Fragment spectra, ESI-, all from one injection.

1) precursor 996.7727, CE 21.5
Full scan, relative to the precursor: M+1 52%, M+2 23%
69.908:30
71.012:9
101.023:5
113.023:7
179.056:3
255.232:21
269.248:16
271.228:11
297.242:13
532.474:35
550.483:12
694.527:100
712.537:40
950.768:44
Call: Ion formula C57H106NO12-; adduct and structure open. Likely class: Sphingolipids. (p = 0.91). RT 23.5 min.
Assigned peaks: 255.232 C16H31O2-; 269.248 C17H33O2-; 271.228 C16H31O3-; 550.483 C34H64NO4-; 694.527 C40H72NO8-; 712.537 C40H74NO9-; 950.768 C56H104NO10- loss of CH2O2

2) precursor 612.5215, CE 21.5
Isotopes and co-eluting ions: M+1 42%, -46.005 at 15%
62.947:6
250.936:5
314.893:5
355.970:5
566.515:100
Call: Ion formula C36H70NO6-; adduct and structure open. (p = 0.93). RT 15.3 min.
Assigned peaks: 566.515 C35H68NO4- loss of CH2O2

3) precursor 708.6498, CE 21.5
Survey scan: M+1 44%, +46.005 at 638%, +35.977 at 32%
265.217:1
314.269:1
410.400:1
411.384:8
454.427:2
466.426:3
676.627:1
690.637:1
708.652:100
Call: Formula only (level 4): ion C44H86NO5-; adduct uncertain. RT 24.1 min.
Assigned peaks: 265.217 C17H29O2-; 314.269 C18H36NO3-; 410.400 C26H52NO2-; 411.384 C26H51O3-; 454.427 C28H56NO3-; 466.426 C29H56NO3-; 676.627 C43H82NO4- loss of CH4O; 708.652 precursor

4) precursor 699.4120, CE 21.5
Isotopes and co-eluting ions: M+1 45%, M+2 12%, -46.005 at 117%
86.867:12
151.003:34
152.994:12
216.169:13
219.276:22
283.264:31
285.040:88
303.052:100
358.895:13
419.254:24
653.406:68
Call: Ion formula C40H59O10-; adduct and structure open. (p = 0.95). RT 15.2 min.
Assigned peaks: 283.264 C18H35O2-; 285.040 C15H9O6-; 303.052 C15H11O7-; 653.406 C39H57O8- loss of CH2O2

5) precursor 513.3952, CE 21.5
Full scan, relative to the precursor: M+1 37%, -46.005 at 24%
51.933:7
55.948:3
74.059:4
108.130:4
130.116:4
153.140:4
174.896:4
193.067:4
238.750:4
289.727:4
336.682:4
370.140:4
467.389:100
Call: Ion formula C33H53O4-; adduct and structure open. Likely class: Prenol lipids. (p = 0.97). RT 14.1 min.
Assigned peaks: 467.389 C32H51O2- loss of CH2O2

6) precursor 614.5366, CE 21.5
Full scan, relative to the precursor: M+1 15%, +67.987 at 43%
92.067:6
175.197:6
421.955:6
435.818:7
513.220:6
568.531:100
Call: Ion formula C36H72NO6-; adduct and structure open. Likely class: Sphingolipids. (p = 0.97). RT 15.1 min.
Assigned peaks: 568.531 C35H70NO4- loss of CH2O2

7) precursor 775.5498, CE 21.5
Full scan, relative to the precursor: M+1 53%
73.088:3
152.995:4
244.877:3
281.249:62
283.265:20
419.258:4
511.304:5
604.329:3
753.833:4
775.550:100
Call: [M-H]- of PG 18:0_18:1, C42H81O10P (rule-based lipid annotation). Double-bond positions are not determined. RT 17.0 min.
Assigned peaks: 152.995 C3H6O5P-; 281.249 C18H33O2-; 283.265 C18H35O2-; 419.258 C28H35O3-; 511.304 C24H48O9P-; 775.550 precursor

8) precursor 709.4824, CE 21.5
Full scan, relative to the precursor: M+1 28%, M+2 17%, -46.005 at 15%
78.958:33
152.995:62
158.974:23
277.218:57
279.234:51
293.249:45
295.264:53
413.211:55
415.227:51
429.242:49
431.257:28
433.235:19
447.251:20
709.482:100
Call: phosphatidic acid; PA 37:4; C40H71O8P; [M-H]-. RT 13.7 min.
Assigned peaks: 277.218 C18H29O2-; 293.249 C19H33O2-; 295.264 C19H35O2-; 429.242 C22H38O6P-; 431.257 C22H40O6P-; 447.251 C22H40O7P-; 709.482 precursor

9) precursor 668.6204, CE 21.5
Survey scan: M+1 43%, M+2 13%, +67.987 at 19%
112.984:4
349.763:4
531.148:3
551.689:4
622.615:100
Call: Ion formula C41H82NO5-; adduct and structure open. Likely class: Sphingolipids. (p = 0.99). RT 23.4 min.
Assigned peaks: 622.615 C40H80NO3- loss of CH2O2

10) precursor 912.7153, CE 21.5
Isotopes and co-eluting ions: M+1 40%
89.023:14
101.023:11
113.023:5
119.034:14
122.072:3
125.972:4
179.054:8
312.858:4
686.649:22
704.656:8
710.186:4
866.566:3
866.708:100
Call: Ion formula C52H98NO11-; adduct and structure open. Likely class: Sphingolipids. (p = 0.98). RT 24.2 min.
Assigned peaks: 704.656 C45H86NO4-; 866.708 C51H96NO9- loss of CH2O2

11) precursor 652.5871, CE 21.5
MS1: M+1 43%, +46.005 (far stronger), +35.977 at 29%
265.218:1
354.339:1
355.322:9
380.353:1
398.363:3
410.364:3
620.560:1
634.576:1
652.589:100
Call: Ion formula C40H78NO5-; adduct and structure open. Likely class: Sphingolipids. (p = 0.99). RT 19.6 min.
Assigned peaks: 265.218 C17H29O2-; 354.339 C22H44NO2-; 355.322 C22H43O3-; 380.353 C24H46NO2-; 398.363 C24H48NO3-; 410.364 C25H48NO3-; 634.576 C40H76NO4- loss of H2O; 652.589 precursor

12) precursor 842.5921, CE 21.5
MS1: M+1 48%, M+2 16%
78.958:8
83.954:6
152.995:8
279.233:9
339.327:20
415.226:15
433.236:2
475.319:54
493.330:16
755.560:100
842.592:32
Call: [M-H]- of PS 18:2_22:0, C46H86NO10P (rule-based lipid annotation). RT 19.7 min.
Assigned peaks: 279.233 C18H31O2-; 339.327 C22H43O2-; 415.226 C21H36O6P-; 475.319 C25H48O6P-; 493.330 C25H50O7P-; 755.560 C43H80O8P- loss of C3H5NO2; 842.592 precursor

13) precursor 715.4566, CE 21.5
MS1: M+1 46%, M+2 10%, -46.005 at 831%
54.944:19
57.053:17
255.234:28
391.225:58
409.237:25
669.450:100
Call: Ion formula C38H68O10P-; adduct and structure open. Likely class: Glycerophospholipids. (p = 0.99). RT 12.8 min.
Assigned peaks: 255.234 C16H31O2-; 391.225 C19H36O6P-; 409.237 C19H38O7P-; 669.450 C37H66O8P- loss of CH2O2

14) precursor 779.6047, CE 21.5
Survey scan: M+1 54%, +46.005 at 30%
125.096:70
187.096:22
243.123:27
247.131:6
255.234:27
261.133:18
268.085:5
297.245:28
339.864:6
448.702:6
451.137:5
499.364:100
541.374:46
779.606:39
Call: Likely formula C46H84O9 ([M-H]-, ion C46H83O9-). (p = 0.97). RT 16.6 min.
Assigned peaks: 243.123 C12H19O5-; 499.364 C28H51O7-; 541.374 C30H53O8-; 779.606 precursor

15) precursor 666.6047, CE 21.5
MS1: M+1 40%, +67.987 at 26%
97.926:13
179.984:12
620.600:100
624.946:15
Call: Ion formula C41H80NO5-; adduct and structure open. Likely class: Sphingolipids. (p = 0.98). RT 21.1 min.
Assigned peaks: 620.600 C40H78NO3- loss of CH2O2

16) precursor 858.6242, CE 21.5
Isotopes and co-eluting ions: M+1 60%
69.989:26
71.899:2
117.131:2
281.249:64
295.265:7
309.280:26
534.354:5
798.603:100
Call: PC 18:1_20:1, C46H88NO8P, [M+HCOO]-; phosphatidylcholine by its class-specific fragments. RT 18.0 min.
Assigned peaks: 281.249 C18H33O2-; 309.280 C20H37O2-; 798.603 C45H85NO8P- loss of C2H4O2

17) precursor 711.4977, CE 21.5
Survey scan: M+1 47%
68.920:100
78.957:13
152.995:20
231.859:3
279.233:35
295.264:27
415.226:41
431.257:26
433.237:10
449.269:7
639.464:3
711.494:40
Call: [M-H]- of PA 18:2_19:1, C40H73O8P (rule-based lipid annotation). RT 15.2 min.
Assigned peaks: 152.995 C3H6O5P-; 279.233 C18H31O2-; 295.264 C19H35O2-; 415.226 C21H36O6P-; 431.257 C22H40O6P-; 433.237 C21H38O7P-; 711.494 precursor

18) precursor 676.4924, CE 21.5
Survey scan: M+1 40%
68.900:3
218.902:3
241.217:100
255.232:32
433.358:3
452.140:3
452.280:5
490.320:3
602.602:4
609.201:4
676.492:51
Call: Likely formula C36H72NO8P ([M-H]-, ion C36H71NO8P-). Likely class: Glycerophospholipids. (p = 0.96). RT 14.4 min.
Assigned peaks: 241.217 C15H29O2-; 255.232 C16H31O2-; 676.492 precursor

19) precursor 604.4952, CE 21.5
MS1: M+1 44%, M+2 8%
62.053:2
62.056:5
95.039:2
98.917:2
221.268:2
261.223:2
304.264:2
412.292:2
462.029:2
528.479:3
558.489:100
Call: Ion formula C37H66NO5-; adduct and structure open. (p = 1.00). RT 13.1 min.
Assigned peaks: 558.489 C36H64NO3- loss of CH2O2

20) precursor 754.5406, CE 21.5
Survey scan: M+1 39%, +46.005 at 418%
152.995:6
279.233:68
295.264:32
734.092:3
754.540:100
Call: Likely formula C42H78NO8P ([M-H]-, ion C42H77NO8P-). Likely class: Glycerophospholipids. (p = 0.98). RT 12.3 min.
Assigned peaks: 279.233 C18H31O2-; 295.264 C19H35O2-; 754.540 precursor

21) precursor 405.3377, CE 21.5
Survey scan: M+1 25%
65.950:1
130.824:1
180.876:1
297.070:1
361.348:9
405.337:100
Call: Ion formula C26H45O3-; adduct and structure open. (p = 0.98). RT 13.5 min.
Assigned peaks: 361.348 C25H45O- loss of CO2; 405.337 precursor

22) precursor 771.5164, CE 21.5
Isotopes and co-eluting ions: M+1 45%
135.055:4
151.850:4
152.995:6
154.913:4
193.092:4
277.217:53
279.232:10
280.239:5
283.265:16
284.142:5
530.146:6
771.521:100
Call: phosphatidylglycerol (or its isomer BMP); PG 18:0_18:3; C42H77O10P; [M-H]-. Double-bond positions are not determined. RT 14.0 min.
Assigned peaks: 152.995 C3H6O5P-; 277.217 C18H29O2-; 279.232 C18H31O2-; 283.265 C18H35O2-; 771.521 precursor

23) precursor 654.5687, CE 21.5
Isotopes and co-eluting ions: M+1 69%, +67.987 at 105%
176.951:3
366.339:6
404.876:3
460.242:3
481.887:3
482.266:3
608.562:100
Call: Ion formula C39H76NO6-; adduct and structure open. (p = 0.98). RT 18.0 min.
Assigned peaks: 608.562 C38H74NO4- loss of CH2O2

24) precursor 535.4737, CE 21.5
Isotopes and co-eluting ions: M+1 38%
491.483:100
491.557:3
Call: Ion formula C34H63O4-; adduct and structure open. Likely class: Fatty Acyls. (p = 0.98). RT 21.1 min.
Assigned peaks: 491.483 C33H63O2- loss of CO2

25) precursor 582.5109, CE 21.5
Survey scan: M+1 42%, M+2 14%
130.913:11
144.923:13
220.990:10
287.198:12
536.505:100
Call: Ion formula C35H68NO5-; adduct and structure open. Likely class: Sphingolipids. (p = 0.95). RT 15.1 min.
Assigned peaks: 536.505 C34H66NO3- loss of CH2O2

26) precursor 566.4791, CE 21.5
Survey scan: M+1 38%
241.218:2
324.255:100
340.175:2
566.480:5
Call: Likely formula C34H65NO5 ([M-H]-, ion C34H64NO5-). (p = 0.84). RT 15.0 min.
Candidates for C34H65NO5 [M-H]-, with the chance of each: CC(C)CCCCCCCCCCCC(=O)OC(CCCCCCCCCCCC(C)C)CC(=O)NCC(=O)O 0.42; NAGly 15:0/17:0, CCCCCCCCCCCCCCC(=O)OC(CCCCCCCC)CCCCCCCC(=O)NCC(=O)O 0.19; CCCCCCCCCCCCCCC(CC(=O)NCC(=O)O)OC(=O)CCCCCCCCCCCC(C)C 0.06; not listed 0.33
Assigned peaks: 324.255 C19H34NO3-; 566.480 precursor

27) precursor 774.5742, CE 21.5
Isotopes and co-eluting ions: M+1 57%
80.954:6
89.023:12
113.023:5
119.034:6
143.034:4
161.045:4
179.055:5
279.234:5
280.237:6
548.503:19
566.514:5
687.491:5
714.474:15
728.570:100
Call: Ion formula C42H80NO11-; adduct and structure open. (p = 0.97). RT 13.8 min.
Assigned peaks: 179.055 C6H11O6-; 279.234 C18H31O2-; 548.503 C35H66NO3-; 566.514 C35H68NO4-; 728.570 C41H78NO9- loss of CH2O2

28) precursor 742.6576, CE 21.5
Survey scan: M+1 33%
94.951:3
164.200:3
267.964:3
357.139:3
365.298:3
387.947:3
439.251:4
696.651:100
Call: Ion formula C44H88NO7-; adduct and structure open. Likely class: Sphingolipids. (p = 0.92). RT 23.6 min.
Assigned peaks: 696.651 C43H86NO5- loss of CH2O2

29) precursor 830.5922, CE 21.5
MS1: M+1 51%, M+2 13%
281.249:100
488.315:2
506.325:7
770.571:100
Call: Likely formula C44H84NO8P ([M+HCOO]-, ion C45H85NO10P-). Likely class: Glycerophospholipids. (p = 0.95). RT 15.8 min.
Assigned peaks: 281.249 C18H33O2-; 506.325 C25H49NO7P-; 770.571 C43H81NO8P- loss of C2H4O2

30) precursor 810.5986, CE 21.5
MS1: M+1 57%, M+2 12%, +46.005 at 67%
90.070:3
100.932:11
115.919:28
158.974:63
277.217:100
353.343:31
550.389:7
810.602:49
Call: Likely formula C46H86NO8P ([M-H]-, ion C46H85NO8P-). Likely class: Glycerophospholipids. (p = 0.98). RT 21.2 min.
Assigned peaks: 277.217 C18H29O2-; 353.343 C23H45O2-; 550.389 C28H57NO7P-; 810.602 precursor

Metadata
Organism or sample type: Solanum lycopersicum
Acquired on: Thermo Q Exactive Plus Orbitrap
Preparation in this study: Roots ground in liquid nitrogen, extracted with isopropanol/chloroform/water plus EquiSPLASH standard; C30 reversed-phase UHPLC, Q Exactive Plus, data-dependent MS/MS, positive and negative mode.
Material: roots
Extract: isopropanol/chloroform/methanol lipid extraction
Method: C30 reversed phase, negative mode
Treatment: hypoxia (48 h waterlogging)
Strain: Moneymaker
Title: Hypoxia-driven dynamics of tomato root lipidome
